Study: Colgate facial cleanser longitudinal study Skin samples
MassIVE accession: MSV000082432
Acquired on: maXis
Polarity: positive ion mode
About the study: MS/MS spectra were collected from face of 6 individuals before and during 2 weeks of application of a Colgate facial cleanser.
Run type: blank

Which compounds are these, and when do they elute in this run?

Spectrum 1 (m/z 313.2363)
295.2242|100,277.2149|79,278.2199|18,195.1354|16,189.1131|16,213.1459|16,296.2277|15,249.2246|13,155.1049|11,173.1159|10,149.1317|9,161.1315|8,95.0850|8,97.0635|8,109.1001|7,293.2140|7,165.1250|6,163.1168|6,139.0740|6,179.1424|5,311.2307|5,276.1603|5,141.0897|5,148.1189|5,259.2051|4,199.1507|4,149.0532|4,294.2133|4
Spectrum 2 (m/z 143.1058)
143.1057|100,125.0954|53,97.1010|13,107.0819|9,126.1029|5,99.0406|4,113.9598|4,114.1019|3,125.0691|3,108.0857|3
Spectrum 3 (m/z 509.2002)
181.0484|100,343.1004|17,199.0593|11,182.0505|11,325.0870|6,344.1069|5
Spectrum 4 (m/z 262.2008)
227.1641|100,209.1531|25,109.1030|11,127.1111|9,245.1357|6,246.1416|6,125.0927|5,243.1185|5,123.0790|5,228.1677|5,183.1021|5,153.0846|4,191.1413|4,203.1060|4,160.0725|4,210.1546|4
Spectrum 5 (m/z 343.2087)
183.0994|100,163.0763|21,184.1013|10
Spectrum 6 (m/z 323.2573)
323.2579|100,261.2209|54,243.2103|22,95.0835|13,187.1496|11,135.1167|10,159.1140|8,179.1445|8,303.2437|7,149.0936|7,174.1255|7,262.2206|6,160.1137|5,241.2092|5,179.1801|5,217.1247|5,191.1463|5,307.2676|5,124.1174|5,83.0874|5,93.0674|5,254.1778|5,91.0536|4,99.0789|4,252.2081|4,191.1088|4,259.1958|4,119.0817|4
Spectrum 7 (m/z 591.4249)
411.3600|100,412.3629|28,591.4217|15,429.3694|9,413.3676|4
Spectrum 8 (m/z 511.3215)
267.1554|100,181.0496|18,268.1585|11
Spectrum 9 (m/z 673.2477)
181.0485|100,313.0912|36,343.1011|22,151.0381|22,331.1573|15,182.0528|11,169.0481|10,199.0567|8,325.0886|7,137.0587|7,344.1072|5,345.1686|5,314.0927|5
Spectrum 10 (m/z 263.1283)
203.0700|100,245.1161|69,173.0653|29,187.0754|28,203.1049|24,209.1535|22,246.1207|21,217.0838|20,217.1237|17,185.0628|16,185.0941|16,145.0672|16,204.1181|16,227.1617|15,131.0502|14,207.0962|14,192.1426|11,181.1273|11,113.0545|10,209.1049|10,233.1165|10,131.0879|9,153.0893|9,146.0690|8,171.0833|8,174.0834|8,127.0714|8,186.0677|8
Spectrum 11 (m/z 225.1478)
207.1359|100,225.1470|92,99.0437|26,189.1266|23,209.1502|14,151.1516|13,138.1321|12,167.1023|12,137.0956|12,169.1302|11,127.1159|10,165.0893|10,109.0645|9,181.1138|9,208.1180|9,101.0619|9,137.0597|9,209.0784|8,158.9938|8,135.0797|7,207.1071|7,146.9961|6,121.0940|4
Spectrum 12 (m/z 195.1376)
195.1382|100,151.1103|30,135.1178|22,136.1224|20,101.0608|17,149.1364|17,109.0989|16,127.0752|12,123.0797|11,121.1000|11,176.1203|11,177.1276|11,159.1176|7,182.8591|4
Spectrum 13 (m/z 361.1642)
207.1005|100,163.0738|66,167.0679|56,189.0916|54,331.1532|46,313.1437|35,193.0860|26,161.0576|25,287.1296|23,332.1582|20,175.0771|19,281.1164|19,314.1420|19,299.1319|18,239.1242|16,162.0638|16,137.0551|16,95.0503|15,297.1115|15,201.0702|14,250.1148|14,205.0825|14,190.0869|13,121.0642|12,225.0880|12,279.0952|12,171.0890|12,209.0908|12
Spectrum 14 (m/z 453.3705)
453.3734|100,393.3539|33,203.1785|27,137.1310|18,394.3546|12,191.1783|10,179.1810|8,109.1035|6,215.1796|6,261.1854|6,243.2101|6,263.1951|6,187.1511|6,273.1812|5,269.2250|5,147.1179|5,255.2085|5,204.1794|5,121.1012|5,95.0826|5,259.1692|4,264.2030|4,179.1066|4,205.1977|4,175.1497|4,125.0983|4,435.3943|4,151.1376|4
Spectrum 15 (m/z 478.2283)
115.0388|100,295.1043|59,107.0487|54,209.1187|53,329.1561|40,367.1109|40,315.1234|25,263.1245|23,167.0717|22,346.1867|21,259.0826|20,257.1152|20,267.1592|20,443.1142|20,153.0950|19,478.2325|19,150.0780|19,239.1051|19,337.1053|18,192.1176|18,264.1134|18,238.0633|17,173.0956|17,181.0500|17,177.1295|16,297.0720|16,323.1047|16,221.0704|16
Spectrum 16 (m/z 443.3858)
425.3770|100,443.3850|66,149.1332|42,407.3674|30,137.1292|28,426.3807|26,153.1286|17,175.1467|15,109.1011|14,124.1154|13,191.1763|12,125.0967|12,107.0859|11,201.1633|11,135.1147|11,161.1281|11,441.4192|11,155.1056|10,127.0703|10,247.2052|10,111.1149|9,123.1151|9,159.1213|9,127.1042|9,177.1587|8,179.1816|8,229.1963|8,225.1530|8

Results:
1 (313.2363): The ion is C18H33O4+. Estimated probability 1.00. Eluted at 250 s.
Peaks: m/z 295.2242 C18H31O3+; m/z 277.2149 C18H29O2+; m/z 259.2051 C18H27O+; m/z 189.1131 C9H17O4+; m/z 179.1424 C12H19O+; m/z 173.1159 C9H17O3+; m/z 161.1315 C12H17+; m/z 149.1317 C11H17+; m/z 141.0897 C8H13O2+; m/z 139.0740 C8H11O2+; m/z 109.1001 C8H13+; m/z 97.0635 C6H9O+; m/z 95.0850 C7H11+
2 (143.1058): Likely formula C8H14O2 ([M+H]+, ion C8H15O2+). Estimated probability 0.96. Eluted at 86 s.
Chance of each structure for C8H14O2 [M+H]+: 0.10 gamma-Octanolactone, CCCCC1CCC(=O)O1; 0.04 3,6-Octanedione, CCC(=O)CCC(=O)CC; 0.04 6-methylheptane-2,5-dione, CC(=O)CCC(=O)C(C)C; 0.03 3-methylheptane-2,6-dione, CC(=O)CCC(C)C(C)=O; 0.03 2,5-Octanedione, CCCC(=O)CCC(C)=O; 0.76 something else
Peaks: m/z 143.1057 C8H15O2+ precursor; m/z 125.0954 C8H13O+; m/z 97.1010 C7H13+
3 (509.2002): Likely formula C25H32O11 ([M+H]+, ion C25H33O11+). Class: Tannins. Estimated probability 0.98. Eluted at 197 s.
Peaks: m/z 343.1004 C15H19O9+; m/z 199.0593 C9H11O5+; m/z 181.0484 C9H9O4+
4 (262.2008): Likely formula C13H24O4 ([M+NH4]+, ion C13H28NO4+). Estimated probability 0.93. Eluted at 175 s.
Peaks: m/z 227.1641 C13H23O3+; m/z 209.1531 C13H21O2+; m/z 191.1413 C13H19O+; m/z 127.1111 C8H15O+; m/z 123.0790 C8H11O+
5 (343.2087): The ion is C16H32NaO6+. Eluted at 90 s.
Peaks: m/z 183.0994 C8H16NaO3+; m/z 163.0763 C10H11O2+
6 (323.2573): The ion is C20H35O3+. Estimated probability 0.95. Eluted at 359 s.
Peaks: m/z 323.2579 C20H35O3+ precursor; m/z 261.2209 C18H29O+; m/z 243.2103 C18H27+; m/z 179.1801 C13H23+; m/z 135.1167 C10H15+; m/z 91.0536 C7H7+
7 (591.4249): Likely formula C35H58O7 ([M+H]+, ion C35H59O7+). Eluted at 434 s.
Chance of each structure for C35H58O7 [M+H]+: 0.47 CCC(CCC(C)C1CCC2C3C(=O)C=C4CC(OC5OC(CO)C(O)C(O)C5O)CCC4(C)C3CCC12C)C(C)C; 0.53 something else
Peaks: m/z 591.4217 C35H59O7+ precursor; m/z 429.3694 C29H49O2+; m/z 411.3600 C29H47O+
8 (511.3215): The ion is C26H48NaO8+. Eluted at 176 s.
Peaks: m/z 267.1554 C13H24NaO4+; m/z 181.0496 C9H9O4+
9 (673.2477): The ion is C34H41O14+. Estimated probability 0.97. Eluted at 210 s.
Peaks: m/z 345.1686 C20H25O5+; m/z 343.1011 C15H19O9+; m/z 331.1573 C12H27O10+; m/z 325.0886 C15H17O8+; m/z 313.0912 C14H17O8+; m/z 181.0485 C9H9O4+; m/z 169.0481 C8H9O4+; m/z 151.0381 C8H7O3+; m/z 137.0587 C8H9O2+
10 (263.1283): The ion is C15H19O4+. Eluted at 155 s.
Peaks: m/z 245.1161 C15H17O3+; m/z 233.1165 C14H17O3+; m/z 217.1237 C14H17O2+; m/z 217.0838 C13H13O3+; m/z 203.1049 C13H15O2+; m/z 203.0700 C12H11O3+; m/z 187.0754 C12H11O2+; m/z 131.0502 C9H7O+
11 (225.1478): The ion is C13H21O3+. Eluted at 187 s.
Peaks: m/z 225.1470 C13H21O3+ precursor; m/z 207.1359 C13H19O2+; m/z 189.1266 C13H17O+; m/z 137.0956 C9H13O+; m/z 137.0597 C8H9O2+; m/z 135.0797 C9H11O+; m/z 109.0645 C7H9O+; m/z 99.0437 C5H7O2+
12 (195.1376): The ion is C12H19O2+. Estimated probability 0.97. Eluted at 529 s.
Chance of each structure for C12H18O2 [M+H]+: 0.10 4-(3,3-dimethyl-5-oxocyclopenten-1-yl)-3-methylbutanal, CC(CC=O)CC1=CC(C)(C)CC1=O; 0.07 5,9-dimethyldeca-2,4,8-trienoic acid, CC(C)=CCCC(C)=CC=CC(=O)O; 0.04 4-methylundeca-3,8-diene-2,10-dione, CC(=O)C=CCCCC(C)=CC(C)=O; 0.79 something else
Peaks: m/z 195.1382 C12H19O2+ precursor; m/z 177.1276 C12H17O+; m/z 159.1176 C12H15+; m/z 151.1103 C10H15O+; m/z 135.1178 C10H15+; m/z 127.0752 C7H11O2+; m/z 123.0797 C8H11O+; m/z 121.1000 C9H13+; m/z 101.0608 C5H9O2+
13 (361.1642): The ion is C20H25O6+. Eluted at 159 s.
Peaks: m/z 331.1532 C19H23O5+; m/z 313.1437 C19H21O4+; m/z 297.1115 C18H17O4+; m/z 287.1296 C17H19O4+; m/z 281.1164 C18H17O3+; m/z 207.1005 C12H15O3+; m/z 193.0860 C11H13O3+; m/z 189.0916 C12H13O2+; m/z 163.0738 C10H11O2+; m/z 121.0642 C8H9O+; m/z 95.0503 C6H7O+
14 (453.3705): The ion is C31H49O2+. Estimated probability 0.94. Eluted at 538 s.
Chance of each structure: 0.08 COC(=O)C12CCC(C)(C)CC1C1=CCC3C4(C)CC=CC(C)(C)C4CCC3(C)C1(C)CC2 as [M+H]+; 0.04 Katonic acid methyl ester, COC(=O)C1(C)CCC2(C)CCC3(C)C(=CCC4C5(C)CCC(O)C(C)(C)C5CCC43C)C2C1 as [M+H-H2O]+; 0.88 something else
Peaks: m/z 453.3734 C31H49O2+ precursor; m/z 393.3539 C29H45+; m/z 269.2250 C20H29+; m/z 261.1854 C17H25O2+; m/z 259.1692 C17H23O2+; m/z 255.2085 C19H27+; m/z 243.2101 C18H27+; m/z 215.1796 C16H23+; m/z 203.1785 C15H23+; m/z 191.1783 C14H23+; m/z 179.1066 C11H15O2+; m/z 147.1179 C11H15+; m/z 137.1310 C10H17+; m/z 121.1012 C9H13+
15 (478.2283): The ion is C21H36NO11+. Eluted at 152 s.
Peaks: m/z 478.2325 C21H36NO11+ precursor; m/z 346.1867 C16H28NO7+; m/z 315.1234 C18H19O5+; m/z 295.1043 C11H19O9+; m/z 267.1592 C15H23O4+; m/z 259.0826 C11H15O7+; m/z 257.1152 C16H17O3+; m/z 239.1051 C16H15O2+; m/z 181.0500 C9H9O4+; m/z 173.0956 C12H13O+; m/z 115.0388 C5H7O3+; m/z 107.0487 C7H7O+
16 (443.3858): The ion is C30H51O2+. Estimated probability 0.97. Eluted at 525 s.
Peaks: m/z 443.3850 C30H51O2+ precursor; m/z 425.3770 C30H49O+; m/z 407.3674 C30H47+; m/z 247.2052 C17H27O+; m/z 229.1963 C17H25+; m/z 201.1633 C15H21+; m/z 175.1467 C13H19+; m/z 155.1056 C9H15O2+; m/z 149.1332 C11H17+; m/z 125.0967 C8H13O+; m/z 109.1011 C8H13+; m/z 107.0859 C8H11+
